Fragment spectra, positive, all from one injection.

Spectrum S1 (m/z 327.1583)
75.0258; 3 / 98.9840; 27 / 103.0540; 3 / 131.0487; 13 <C9H7O+> / 133.0647; 31 <C9H9O+> / 135.0799; 10 <C9H11O+> / 137.0594; 100 <C8H9O2+> / 145.0644; 8 <C10H9O+> / 151.0746; 13 <C9H11O2+> / 163.0750; 53 <C10H11O2+> / 175.0745; 4 / 181.0855; 6 <C10H13O3+> / 182.0882; 7 / 203.1061; 3
Assignment: The ion is C20H23O4+. Confidence 1.00. Eluted at 9.4 min.

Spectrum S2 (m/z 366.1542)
131.0488; 6 <C9H7O+> / 137.0596; 100 <C8H9O2+> / 138.0629; 5 / 163.0750; 23 <C10H11O2+> / 181.0492; 83 <C9H9O4+> / 182.0530; 5 / 207.0652; 9 <C11H11O4+> / 313.1063; 41 <C18H17O5+ (loss of 2 H2O + NH3)> / 314.1111; 4 / 331.1164; 11 <C18H19O6+ (loss of H2O + NH3)>
Assignment: Likely formula C18H20O7 ([M+NH4]+, ion C18H24NO7+). Confidence 0.98. Eluted at 9.2 min.
Chance of each structure for C18H20O7 [M+NH4]+: 0.18 COc1cc(CC(CO)c2cc(C(=O)O)cc(OC)c2O)ccc1O; 0.82 none of these

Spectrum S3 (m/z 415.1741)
137.0596; 80 <C8H9O2+> / 151.0751; 13 <C9H11O2+> / 161.0596; 9 <C10H9O2+> / 199.0751; 5 <C13H11O2+> / 213.0910; 34 <C14H13O2+> / 215.1060; 9 <C14H15O2+> / 225.0907; 13 <C15H13O2+> / 243.1012; 35 <C15H15O3+> / 245.1167; 4 <C15H17O3+> / 273.1117; 100 <C16H17O4+> / 274.1152; 9 / 307.0967; 4 / 354.1450; 12 <C21H22O5+•> / 397.1608; 8
Assignment: The ion is C23H27O7+. Confidence 0.99. Eluted at 9.5 min.

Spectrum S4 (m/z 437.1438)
107.0490; 100 <C7H7O+> / 116.9967; 4 / 123.0436; 6 <C7H7O2+> / 125.9465; 4 / 137.0600; 6 <C8H9O2+> / 181.0500; 6 <C9H9O4+> / 193.0485; 7 <C10H9O4+> / 211.0596; 14 <C10H11O5+> / 235.0604; 15 <C12H11O5+> / 247.0596; 6 <C13H11O5+> / 259.0602; 5 <C14H11O5+> / 279.0777; 5 / 287.0898; 7 <C16H15O5+> / 370.4187; 5
Assignment: Likely formula C21H24O10 ([M+H]+, ion C21H25O10+). Class: Linear 1,3-diarylpropanoids. Confidence 0.91. Eluted at 9.1 min.
Chance of each structure for C21H24O10 [M+H]+: 0.19 Nothofagin, O=C(CCc1ccc(O)cc1)c1c(O)cc(O)c(C2OC(CO)C(O)C(O)C2O)c1O; 0.81 none of these

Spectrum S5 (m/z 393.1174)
71.0126; 6 <C3H3O2+> / 123.0438; 7 <C7H7O2+> / 135.0438; 8 <C8H7O2+> / 137.0597; 9 <C8H9O2+> / 147.0437; 7 <C9H7O2+> / 149.0232; 7 <C8H5O3+> / 151.0388; 100 <C8H7O3+> / 153.0546; 11 <C8H9O3+> / 177.0548; 7 <C10H9O3+> / 178.0623; 50 <C10H10O3+•> / 196.0722; 15 <C10H12O4+•> / 197.0442; 38 <C9H9O5+> / 233.1171; 35 <C14H17O3+> / 234.1202; 7
Assignment: Likely formula C19H20O9 ([M+H]+, ion C19H21O9+). Confidence 0.76. Eluted at 9.5 min.
Chance of each structure for C19H20O9 [M+H]+: 0.18 COc1cc(C(=O)C(CO)Oc2c(OC)cc(C(=O)O)cc2OC)ccc1O (in silico); 0.82 none of these

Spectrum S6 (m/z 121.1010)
79.0541; 25 <C6H7+ (loss of C3H6)> / 91.0538; 30 <C7H7+ (loss of C2H6)> / 93.0697; 100 <C7H9+ (loss of C2H4)> / 94.0411; 16 / 95.0496; 19 / 103.8624; 15 / 103.9554; 20 / 105.0698; 31 <C8H9+ (loss of CH4)> / 107.0712; 16 / 121.1013; 65 <C9H13+ precursor>
Assignment: The ion is C9H13+. Confidence 1.00. Eluted at 9.5 min.

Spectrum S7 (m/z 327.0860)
75.0259; 4 / 98.9840; 14 / 123.0437; 14 <C7H7O2+> / 147.0440; 19 <C9H7O2+> / 163.0388; 24 <C9H7O3+> / 165.0545; 6 <C9H9O3+> / 175.0388; 100 <C10H7O3+> / 176.0430; 7 / 177.0547; 8 <C10H9O3+> / 189.0541; 7 <C11H9O3+> / 205.0496; 24 <C11H9O4+> / 217.0495; 6 <C12H9O4+> / 309.0762; 5 <C18H13O5+ (loss of H2O)> / 327.0833; 20 <C18H15O6+ precursor>
Assignment: The ion is C18H15O6+. Class: Flavonoids. Confidence 1.00. Eluted at 9.0 min.

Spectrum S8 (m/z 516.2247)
137.0595; 100 <C8H9O2+> / 138.0632; 3 / 149.0598; 3 / 151.0387; 5 <C8H7O3+> / 161.0594; 3 / 177.0538; 6 <C10H9O3+> / 253.0863; 2 / 265.0851; 6 <C17H13O3+> / 271.0959; 3 / 277.0866; 3 / 285.1115; 21 <C17H17O4+> / 297.1112; 12 <C18H17O4+>
Assignment: Likely formula C27H30O9 ([M+NH4]+, ion C27H34NO9+). Confidence 0.94. Eluted at 9.1 min.
Chance of each structure for C27H30O9 [M+NH4]+: 0.45 COc1cc(C(CO)C(O)c2cc(OC)c3c(c2)C(CO)C(c2ccc(O)c(OC)c2)O3)ccc1O; 0.55 none of these

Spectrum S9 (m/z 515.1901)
137.0595; 100 <C8H9O2+> / 147.0436; 4 <C9H7O2+> / 149.0595; 23 <C9H9O2+> / 151.0054; 3 / 151.0390; 28 <C8H7O3+> / 167.0708; 4 / 177.0544; 60 <C10H9O3+> / 213.0912; 3 / 265.0858; 3 / 271.0948; 17 / 273.1123; 5 <C16H17O4+> / 285.1118; 12 <C17H17O4+> / 293.1720; 16 / 297.1125; 12 <C18H17O4+>
Assignment: Likely formula C27H30O10 ([M+H]+, ion C27H31O10+). Confidence 0.92. Eluted at 9.1 min.
Chance of each structure for C27H30O10 [M+H]+: 0.39 COc1cc(C(CO)C(=O)c2ccc(OC(CO)C(O)c3ccc(O)c(OC)c3)c(OC)c2)ccc1O; 0.61 none of these

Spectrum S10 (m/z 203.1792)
81.0698; 21 <C6H9+> / 91.0541; 13 <C7H7+> / 95.0854; 30 <C7H11+> / 105.0697; 40 <C8H9+ (loss of C7H14)> / 107.0854; 12 <C8H11+ (loss of C7H12)> / 109.1013; 17 <C8H13+ (loss of C7H10)> / 119.0854; 53 <C9H11+ (loss of C6H12)> / 121.1012; 16 <C9H13+ (loss of C6H10)> / 133.1011; 31 <C10H13+ (loss of C5H10)> / 143.0857; 14 / 145.1009; 7 <C11H13+ (loss of C4H10)> / 147.1167; 56 <C11H15+ (loss of C4H8)> / 161.1317; 22 <C12H17+ (loss of C3H6)> / 203.1793; 100 <C15H23+ precursor>
Assignment: The ion is C15H23+. Confidence 1.00. Eluted at 9.4 min.

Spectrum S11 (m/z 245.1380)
67.0541; 17 <C5H7+> / 81.0696; 14 <C6H9+> / 83.0488; 8 <C5H7O+> / 93.0698; 8 <C7H9+> / 95.0853; 7 <C7H11+> / 97.0647; 19 <C6H9O+> / 119.0853; 15 <C9H11+> / 121.1010; 44 <C9H13+> / 135.1167; 100 <C10H15+> / 139.0751; 9 <C8H11O2+> / 145.1012; 35 <C11H13+> / 163.1114; 80 <C11H15O+ (loss of CH6O4)> / 181.1219; 87 <C11H17O2+ (loss of CH2O2 + H2O)> / 199.1322; 25 <C11H19O3+ (loss of CH2O2)>
Assignment: Likely formula C12H20O5 ([M+H]+, ion C12H21O5+). Confidence 0.89. Eluted at 9.2 min.

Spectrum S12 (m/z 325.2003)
99.0437; 8 <C5H7O2+> / 151.0752; 24 <C9H11O2+> / 181.0857; 100 <C10H13O3+> / 182.0895; 7 / 307.1899; 22 <C18H27O4+ (loss of H2O)> / 308.1937; 2 / 325.2009; 19 <C18H29O5+ precursor>
Assignment: Ion formula probably C18H29O5+. Confidence 0.81. Eluted at 9.3 min.
Chance of each structure for C18H28O5 [M+H]+: 0.07 3-(2,4,6-tripropoxyphenyl)propanoic acid, CCCOc1cc(OCCC)c(CCC(=O)O)c(OCCC)c1; 0.03 7-(5-hexyl-4-hydroxy-6-oxopyran-2-yl)heptanoic acid, CCCCCCc1c(O)cc(CCCCCCC(=O)O)oc1=O; 0.03 CCC(O)CCCCCCC(=O)c1oc(OC)c(C)c(=O)c1C (in silico); 0.87 none of these

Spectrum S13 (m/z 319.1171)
137.0593; 4 <C8H9O2+> / 149.0595; 38 <C9H9O2+> / 151.0388; 65 <C8H7O3+> / 177.0543; 100 <C10H9O3+> / 178.0577; 5 / 209.0606; 4 / 213.0911; 7 <C14H13O2+> / 241.0859; 8 <C15H13O3+ (loss of C2H6O3)> / 273.1120; 8 <C16H17O4+ (loss of CH2O2)> / 301.1077; 2
Assignment: Likely formula C17H18O6 ([M+H]+, ion C17H19O6+). Confidence 1.00. Eluted at 9.1 min.
Chance of each structure for C17H18O6 [M+H]+: 0.41 COc1cc(C(=O)C(CO)c2ccc(O)c(OC)c2)ccc1O; 0.18 Erone, COc1cc(C(=O)C(CO)Oc2ccccc2OC)ccc1O; 0.07 COc1ccc(C(=O)C(O)Cc2ccc(O)c(OC)c2)c(O)c1; 0.04 COc1ccc(O)c(C(=O)C(CO)c2ccc(OC)c(O)c2)c1; 0.30 none of these

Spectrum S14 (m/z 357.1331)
118.0777; 18 <C9H10+•> / 137.0597; 80 <C8H9O2+> / 153.0544; 16 <C8H9O3+> / 161.0959; 100 <C11H13O+> / 162.0673; 10 / 162.0993; 9 / 163.0752; 20 <C10H11O2+> / 175.0753; 20 <C11H11O2+> / 176.1192; 34 <C12H16O+•> / 177.0906; 38 <C11H13O2+> / 203.0697; 31 <C12H11O3+> / 249.1849; 82 / 250.1886; 25 / 307.0959; 15 <C19H15O4+ (loss of CH6O2)>
Assignment: The ion is C20H21O6+. Confidence 0.94. Eluted at 9.2 min.
Chance of each structure: 0.08 Pluviatilol, COc1cc(C2OCC3C(c4ccc5c(c4)OCO5)OCC23)ccc1O as [M+H]+; 0.04 6-hydroxypinoresinol, COc1cc(C2OCC3C2COC3(O)c2ccc(O)c(OC)c2)ccc1O as [M+H-H2O]+; 0.04 Balanophonin, COc1cc(C2Oc3c(OC)cc(C=CC=O)cc3C2CO)ccc1O as [M+H]+; 0.84 none of these

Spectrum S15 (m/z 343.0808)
77.0383; 4 <C6H5+> / 79.0541; 11 <C6H7+> / 91.0540; 5 <C7H7+> / 107.0489; 6 <C7H7O+> / 123.0439; 12 <C7H7O2+> / 147.0439; 11 <C9H7O2+> / 147.0802; 4 <C10H11O+> / 151.0388; 6 <C8H7O3+> / 165.0543; 4 <C9H9O3+> / 191.0337; 100 <C10H7O4+> / 192.0373; 6 / 203.0340; 4 / 221.0441; 6 <C11H9O5+> / 283.0599; 37 <C16H11O5+ (loss of C2H4O2)>
Assignment: The ion is C18H15O7+. Class: Flavonoids. Confidence 1.00. Eluted at 9.5 min.

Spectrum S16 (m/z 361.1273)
137.0595; 100 <C8H9O2+> / 147.0437; 15 <C9H7O2+> / 150.0686; 7 / 151.0383; 12 <C8H7O3+> / 161.0597; 14 <C10H9O2+> / 162.0676; 10 <C10H10O2+•> / 163.0754; 8 <C10H11O2+> / 175.0390; 16 <C10H7O3+> / 191.0341; 8 <C10H7O4+> / 195.0652; 12 <C10H11O4+> / 207.0655; 12 <C11H11O4+> / 299.0913; 52 <C17H15O5+ (loss of C2H6O2)> / 311.0901; 9 <C18H15O5+ (loss of CH6O2)> / 329.1024; 13 <C18H17O6+ (loss of CH4O)>
Assignment: The ion is C19H21O7+. Confidence 1.00. Eluted at 9.4 min.
Chance of each structure: 0.30 COC(=O)c1ccc(OC(CO)C(O)c2ccc(O)c(OC)c2)c(OC)c1 as [M+H-H2O]+; 0.04 Curlignan, COC(=O)c1cc(OC)c2c(c1)C(CO)C(c1ccc(O)c(OC)c1)O2 as [M+H]+; 0.66 none of these

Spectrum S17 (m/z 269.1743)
105.0696; 21 <C8H9+> / 107.0851; 13 <C8H11+> / 121.0284; 100 <C7H5O2+> / 130.0498; 25 / 131.0856; 13 <C10H11+> / 145.1007; 28 <C11H13+> / 147.1166; 28 <C11H15+> / 148.0602; 35 / 157.1009; 13 <C12H13+> / 159.1162; 23 <C12H15+> / 187.1476; 13 <C14H19+ (loss of CH6O4)> / 205.1580; 14 <C14H21O+ (loss of CH2O2 + H2O)> / 215.1433; 24 <C15H19O+ (loss of 3 H2O)> / 233.1525; 24 <C15H21O2+ (loss of 2 H2O)>
Assignment: Likely formula C15H24O4 ([M+H]+, ion C15H25O4+). Confidence 0.98. Eluted at 9.1 min.

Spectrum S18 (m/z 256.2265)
67.0540; 35 <C5H7+> / 81.0697; 13 <C6H9+> / 95.0853; 26 <C7H11+> / 105.0697; 24 <C8H9+> / 107.0851; 13 <C8H11+> / 109.1012; 63 <C8H13+> / 119.0851; 23 <C9H11+> / 121.1006; 21 <C9H13+> / 127.1113; 12 <C8H15O+> / 133.1011; 22 <C10H13+> / 147.1166; 31 / 203.1789; 100 <C15H23+ (loss of 2 H2O + NH3)> / 214.2161; 12 <C13H28NO+ (loss of C2H2O)> / 221.1892; 41 <C15H25O+ (loss of H2O + NH3)>
Assignment: The ion is C15H30NO2+. Confidence 1.00. Eluted at 9.1 min.

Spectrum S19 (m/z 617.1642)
123.0438; 23 <C7H7O2+> / 137.0596; 2 / 147.0440; 7 <C9H7O2+> / 151.0389; 6 <C8H7O3+> / 163.0392; 5 <C9H7O3+> / 165.0539; 5 <C9H9O3+> / 303.0863; 5 <C16H15O6+> / 313.0698; 71 <C17H13O6+> / 313.1064; 3 / 314.0739; 8 / 325.0699; 100 <C18H13O6+> / 326.0739; 8 / 447.1108; 2
Assignment: The ion is C33H29O12+. Confidence 0.95. Eluted at 9.5 min.

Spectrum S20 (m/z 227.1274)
93.0698; 12 <C7H9+> / 99.9688; 11 / 101.9643; 12 / 107.0856; 12 <C8H11+> / 121.1011; 27 <C9H13+> / 123.0801; 11 <C8H11O+> / 143.9585; 12 / 145.9296; 41 / 149.0595; 27 <C9H9O2+ (loss of C3H10O2)> / 149.0957; 100 <C10H13O+ (loss of C2H6O3)> / 163.9402; 36 / 167.0705; 47 <C9H11O3+ (loss of C3H8O)> / 167.1062; 13 <C10H15O2+ (loss of C2H4O2)> / 186.2212; 65
Assignment: The ion is C12H19O4+. Confidence 0.98. Eluted at 9.3 min.

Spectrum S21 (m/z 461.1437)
107.0491; 19 <C7H7O+> / 235.0608; 6 / 299.0895; 4 / 311.0908; 100 <C18H15O5+> / 312.0949; 7 / 337.1061; 4 <C20H17O5+> / 341.1012; 70 <C19H17O6+> / 342.1058; 6 / 351.1227; 12 <C21H19O5+> / 365.1007; 39 <C21H17O6+ (loss of C2H8O4)> / 377.1001; 11 <C22H17O6+ (loss of CH8O4)> / 389.1038; 13 / 407.1120; 5 <C23H19O7+ (loss of 3 H2O)> / 407.8996; 4
Assignment: Likely formula C23H24O10 ([M+H]+, ion C23H25O10+). Confidence 0.96. Eluted at 9.2 min.

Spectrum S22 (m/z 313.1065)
91.0541; 100 <C7H7+> / 92.0576; 4 / 137.0599; 5 <C8H9O2+> / 149.0232; 42 <C8H5O3+> / 163.0387; 15 <C9H7O3+> / 177.0547; 5 <C10H9O3+> / 313.1061; 6 <C18H17O5+ precursor>
Assignment: Ion formula probably C18H17O5+. Confidence 0.65. Eluted at 9.2 min.

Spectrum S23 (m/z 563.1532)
107.0489; 10 <C7H7O+> / 119.0489; 5 <C8H7O+> / 123.0439; 12 <C7H7O2+> / 139.0387; 100 <C7H7O3+> / 140.0425; 4 / 147.0436; 9 <C9H7O2+> / 163.0389; 3 / 165.0544; 3 / 231.0644; 6 <C13H11O4+> / 273.0747; 9 <C15H13O5+> / 275.0542; 3 / 285.0758; 4 / 287.0532; 8
Assignment: The ion is C30H27O11+. Class: Flavonoids. Confidence 0.99. Eluted at 9.3 min.

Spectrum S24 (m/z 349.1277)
77.0226; 6 <C2H5O3+> / 79.8897; 7 / 123.0435; 27 <C7H7O2+> / 131.0498; 7 <C9H7O+> / 137.0594; 100 <C8H9O2+> / 151.0390; 15 <C8H7O3+> / 163.0753; 15 <C10H11O2+> / 177.0551; 6 <C10H9O3+> / 179.0348; 8 / 181.0491; 78 <C9H9O4+> / 271.0596; 35 <C15H11O5+ (loss of C3H10O2)> / 288.2231; 11 / 313.1073; 10 <C18H17O5+ (loss of 2 H2O)> / 333.1472; 8
Assignment: Likely formula C18H20O7 ([M+H]+, ion C18H21O7+). Confidence 0.97. Eluted at 9.3 min.
Chance of each structure for C18H20O7 [M+H]+: 0.17 COc1cc(CC(CO)c2cc(C(=O)O)cc(OC)c2O)ccc1O; 0.13 COc1ccc(CCCc2c(O)cc(OCC(=O)O)cc2O)cc1O; 0.70 none of these

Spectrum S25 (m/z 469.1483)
123.0439; 62 <C7H7O2+> / 137.0595; 100 <C8H9O2+> / 139.0394; 9 <C7H7O3+> / 147.0439; 29 <C9H7O2+> / 151.0391; 6 <C8H7O3+> / 163.0387; 23 <C9H7O3+> / 165.0547; 9 <C9H9O3+> / 193.0496; 7 <C10H9O4+> / 267.0652; 5 <C16H11O4+> / 285.0770; 6 / 299.0548; 5 <C16H11O6+> / 299.0918; 29 <C17H15O5+> / 315.0853; 7 <C17H15O6+> / 317.1014; 10 <C17H17O6+>
Assignment: The ion is C25H25O9+. Class: Flavonoids. Confidence 1.00. Eluted at 9.3 min.

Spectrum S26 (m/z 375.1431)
73.0281; 28 <C3H5O2+> / 137.0595; 100 <C8H9O2+> / 147.0433; 34 <C9H7O2+> / 149.0595; 23 <C9H9O2+> / 151.0747; 10 <C9H11O2+> / 161.0596; 83 <C10H9O2+> / 179.0700; 58 <C10H11O3+> / 225.0926; 15 / 253.0858; 84 <C16H13O3+> / 270.0882; 33 <C16H14O4+•> / 273.1112; 24 <C16H17O4+> / 285.1119; 26 <C17H17O4+ (loss of C3H6O3)> / 311.0923; 38 / 325.1068; 26 <C19H17O5+ (loss of CH6O2)>
Assignment: The ion is C20H23O7+. Confidence 0.98. Eluted at 9.4 min.
Chance of each structure for C20H22O7 [M+H]+: 0.18 COc1cc(C2Oc3c(OC)cc(C(=O)CCO)cc3C2CO)ccc1O; 0.03 COc1cc(C2Oc3cc(C=CCO)cc(OC)c3OC2CO)ccc1O; 0.79 none of these

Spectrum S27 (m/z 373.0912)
130.0413; 11 <C9H6O+•> / 131.0491; 41 <C9H7O+> / 132.0575; 5 / 137.0598; 6 <C8H9O2+> / 147.0442; 9 <C9H7O2+> / 150.0675; 11 <C9H10O2+•> / 161.0591; 19 <C10H9O2+> / 162.0673; 100 <C10H10O2+•> / 163.0741; 17 / 165.0183; 10 <C8H5O4+> / 193.0129; 71 <C9H5O5+> / 195.0292; 13 <C9H7O5+> / 295.0592; 5 <C17H11O5+ (loss of C2H6O3)> / 323.0542; 45 <C18H11O6+ (loss of CH6O2)>
Assignment: Level 3: related to the [M+H]+ ion of Cleomiscosin A, COc1cc(C2Oc3c(OC)cc4ccc(=O)oc4c3OC2CO)ccc1O, with -CH2 (-14.0157 Da). Likely C19H16O8, observed as [M+H]+. The scaffold is a hypothesis. Eluted at 9.5 min.

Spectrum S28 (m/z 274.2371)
81.0698; 8 <C6H9+> / 95.0853; 9 <C7H11+> / 105.0698; 7 <C8H9+> / 107.0853; 6 <C8H11+> / 109.1010; 9 <C8H13+> / 119.0851; 10 <C9H11+> / 133.1008; 10 <C10H13+> / 147.1166; 23 <C11H15+> / 151.1116; 5 / 161.1324; 7 <C12H17+> / 163.1478; 14 <C12H19+> / 203.1792; 100 <C15H23+ (loss of H9NO3)> / 204.1832; 7 / 221.1897; 57 <C15H25O+ (loss of 2 H2O + NH3)>
Assignment: Likely formula C15H28O3 ([M+NH4]+, ion C15H32NO3+). Class: Prenol lipids. Confidence 0.92. Eluted at 9.2 min.

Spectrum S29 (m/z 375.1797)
119.0495; 10 <C8H7O+> / 123.0441; 3 / 131.0493; 11 <C9H7O+> / 133.0649; 14 <C9H9O+> / 135.0808; 3 / 137.0597; 100 <C8H9O2+> / 138.0629; 4 / 147.0439; 55 <C9H7O2+> / 151.0758; 11 <C9H11O2+> / 161.0594; 40 <C10H9O2+> / 163.0752; 33 <C10H11O2+> / 167.0701; 39 <C9H11O3+> / 179.0701; 84 <C10H11O3+> / 201.0544; 3
Assignment: The ion is C21H27O6+. Confidence 0.99. Eluted at 9.2 min.

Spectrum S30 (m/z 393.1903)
103.0541; 3 / 131.0489; 13 <C9H7O+> / 133.0647; 7 <C9H9O+> / 135.0801; 5 <C9H11O+> / 137.0594; 100 <C8H9O2+> / 149.0231; 6 <C8H5O3+> / 150.0262; 3 / 151.0751; 12 <C9H11O2+> / 163.0749; 37 <C10H11O2+> / 167.0699; 54 <C9H11O3+> / 175.0750; 6 <C11H11O2+> / 193.0864; 3 / 197.0804; 3 / 203.1066; 6 <C13H15O2+>
Assignment: Likely formula C21H28O7 ([M+H]+, ion C21H29O7+). Class: Dibenzylbutane lignans. Confidence 0.99. Eluted at 9.2 min.
Chance of each structure for C21H28O7 [M+H]+: 0.44 COc1cc(CC(CO)C(CO)Cc2cc(OC)c(O)c(OC)c2)ccc1O; 0.56 none of these

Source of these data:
Organisms in the study include: Aspergillaceae sp., Meruliaceae sp.
Acquired on: Q Exactive Plus
Material: unwetted wood shavings
Extract: 50/50 methanol/water
Study: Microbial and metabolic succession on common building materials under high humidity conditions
